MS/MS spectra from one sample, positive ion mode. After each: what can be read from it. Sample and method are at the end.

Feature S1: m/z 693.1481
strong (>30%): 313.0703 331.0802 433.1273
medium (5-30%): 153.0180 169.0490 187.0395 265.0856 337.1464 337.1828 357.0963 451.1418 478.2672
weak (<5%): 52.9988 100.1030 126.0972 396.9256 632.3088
Ion formula probably C31H33O16S+. (p = 0.63). Retention time: 6.4 min.
Peaks:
m/z 153.0180 C7H5O4+
m/z 169.0490 C8H9O4+
m/z 187.0395 C11H7O3+
m/z 265.0856 C17H13O3+
m/z 313.0703 C17H13O6+
m/z 337.1464 C18H25O4S+
m/z 451.1418 C22H27O8S+

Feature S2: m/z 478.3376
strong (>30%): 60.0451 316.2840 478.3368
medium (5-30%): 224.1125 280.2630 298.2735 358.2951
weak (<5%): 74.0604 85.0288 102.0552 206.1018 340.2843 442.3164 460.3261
Composition C24H48NO8+; not identified further. (p = 0.96). Retention time: 6.5 min.
Peaks:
m/z 60.0451 C2H6NO+
m/z 85.0288 C4H5O2+
m/z 224.1125 C8H18NO6+
m/z 280.2630 C18H34NO+ (loss of C6H14O7)
m/z 298.2735 C18H36NO2+ (loss of C6H12O6)
m/z 316.2840 C18H38NO3+ (loss of C6H10O5)
m/z 358.2951 C20H40NO4+ (loss of C4H8O4)
m/z 460.3261 C24H46NO7+ (loss of H2O)
m/z 478.3368 C24H48NO8+ (precursor)

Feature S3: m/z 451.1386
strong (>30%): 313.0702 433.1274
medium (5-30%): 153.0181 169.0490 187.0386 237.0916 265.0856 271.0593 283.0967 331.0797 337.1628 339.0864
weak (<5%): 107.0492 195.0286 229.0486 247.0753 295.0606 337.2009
Composition C25H23O8+; not identified further. (p = 0.97). Retention time: 6.3 min.
Peaks:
m/z 153.0181 C7H5O4+
m/z 169.0490 C8H9O4+
m/z 187.0386 C11H7O3+
m/z 195.0286 C9H7O5+
m/z 237.0916 C16H13O2+
m/z 265.0856 C17H13O3+ (loss of C8H10O5)
m/z 271.0593 C15H11O5+ (loss of C10H12O3)
m/z 283.0967 C17H15O4+ (loss of C8H8O4)
m/z 313.0702 C17H13O6+ (loss of C8H10O2)
m/z 339.0864 C19H15O6+ (loss of C6H8O2)
m/z 433.1274 C25H21O7+ (loss of H2O)

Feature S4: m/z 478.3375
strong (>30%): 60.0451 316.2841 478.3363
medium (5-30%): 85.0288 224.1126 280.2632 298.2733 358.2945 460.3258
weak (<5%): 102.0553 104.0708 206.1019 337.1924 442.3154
Composition C24H48NO8+; not identified further. (p = 0.96). Retention time: 6.5 min.
Peaks:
m/z 60.0451 C2H6NO+
m/z 85.0288 C4H5O2+
m/z 224.1126 C8H18NO6+
m/z 280.2632 C18H34NO+ (loss of C6H14O7)
m/z 298.2733 C18H36NO2+ (loss of C6H12O6)
m/z 316.2841 C18H38NO3+ (loss of C6H10O5)
m/z 358.2945 C20H40NO4+ (loss of C4H8O4)
m/z 460.3258 C24H46NO7+ (loss of H2O)
m/z 478.3363 C24H48NO8+ (precursor)

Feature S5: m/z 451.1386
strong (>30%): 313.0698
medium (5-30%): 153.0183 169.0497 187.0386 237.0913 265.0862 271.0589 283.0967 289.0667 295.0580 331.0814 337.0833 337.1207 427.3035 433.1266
Composition C25H23O8+; not identified further. (p = 0.97). Retention time: 6.3 min.
Peaks:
m/z 153.0183 C7H5O4+
m/z 169.0497 C8H9O4+
m/z 187.0386 C11H7O3+
m/z 237.0913 C16H13O2+
m/z 265.0862 C17H13O3+ (loss of C8H10O5)
m/z 283.0967 C17H15O4+ (loss of C8H8O4)
m/z 313.0698 C17H13O6+ (loss of C8H10O2)
m/z 331.0814 C17H15O7+ (loss of C8H8O)
m/z 433.1266 C25H21O7+ (loss of H2O)

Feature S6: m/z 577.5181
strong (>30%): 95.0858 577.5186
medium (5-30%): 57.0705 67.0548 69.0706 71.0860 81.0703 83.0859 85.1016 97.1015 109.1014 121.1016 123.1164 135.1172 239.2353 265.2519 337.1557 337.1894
Composition C37H69O4+; not identified further. Class: Glycerolipids. (p = 1.00). Retention time: 7.2 min.
Peaks:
m/z 57.0705 C4H9+
m/z 67.0548 C5H7+
m/z 69.0706 C5H9+
m/z 71.0860 C5H11+
m/z 81.0703 C6H9+
m/z 83.0859 C6H11+
m/z 85.1016 C6H13+
m/z 95.0858 C7H11+
m/z 97.1015 C7H13+
m/z 109.1014 C8H13+
m/z 121.1016 C9H13+
m/z 123.1164 C9H15+
m/z 135.1172 C10H15+
m/z 265.2519 C18H33O+
m/z 577.5186 C37H69O4+ (precursor)

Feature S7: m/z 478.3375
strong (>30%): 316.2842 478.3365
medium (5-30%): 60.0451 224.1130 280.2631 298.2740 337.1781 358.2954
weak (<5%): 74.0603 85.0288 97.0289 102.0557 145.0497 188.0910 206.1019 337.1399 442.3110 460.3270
Composition C24H48NO8+; not identified further. (p = 0.96). Retention time: 6.4 min.
Peaks:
m/z 60.0451 C2H6NO+
m/z 85.0288 C4H5O2+
m/z 206.1019 C8H16NO5+
m/z 224.1130 C8H18NO6+
m/z 280.2631 C18H34NO+ (loss of C6H14O7)
m/z 298.2740 C18H36NO2+ (loss of C6H12O6)
m/z 316.2842 C18H38NO3+ (loss of C6H10O5)
m/z 358.2954 C20H40NO4+ (loss of C4H8O4)
m/z 460.3270 C24H46NO7+ (loss of H2O)
m/z 478.3365 C24H48NO8+ (precursor)

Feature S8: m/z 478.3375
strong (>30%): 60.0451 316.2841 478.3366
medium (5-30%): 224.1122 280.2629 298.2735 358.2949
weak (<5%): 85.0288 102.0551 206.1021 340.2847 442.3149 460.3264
Composition C24H48NO8+; not identified further. (p = 0.96). Retention time: 6.4 min.
Peaks:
m/z 60.0451 C2H6NO+
m/z 224.1122 C8H18NO6+
m/z 280.2629 C18H34NO+ (loss of C6H14O7)
m/z 298.2735 C18H36NO2+ (loss of C6H12O6)
m/z 316.2841 C18H38NO3+ (loss of C6H10O5)
m/z 358.2949 C20H40NO4+ (loss of C4H8O4)
m/z 460.3264 C24H46NO7+ (loss of H2O)
m/z 478.3366 C24H48NO8+ (precursor)

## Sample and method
Sample origin: Aloiampelos ciliaris
Instrument: Orbitrap Fusion
Sample: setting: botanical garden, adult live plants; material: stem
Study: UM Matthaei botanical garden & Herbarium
Tags: Plant peptides
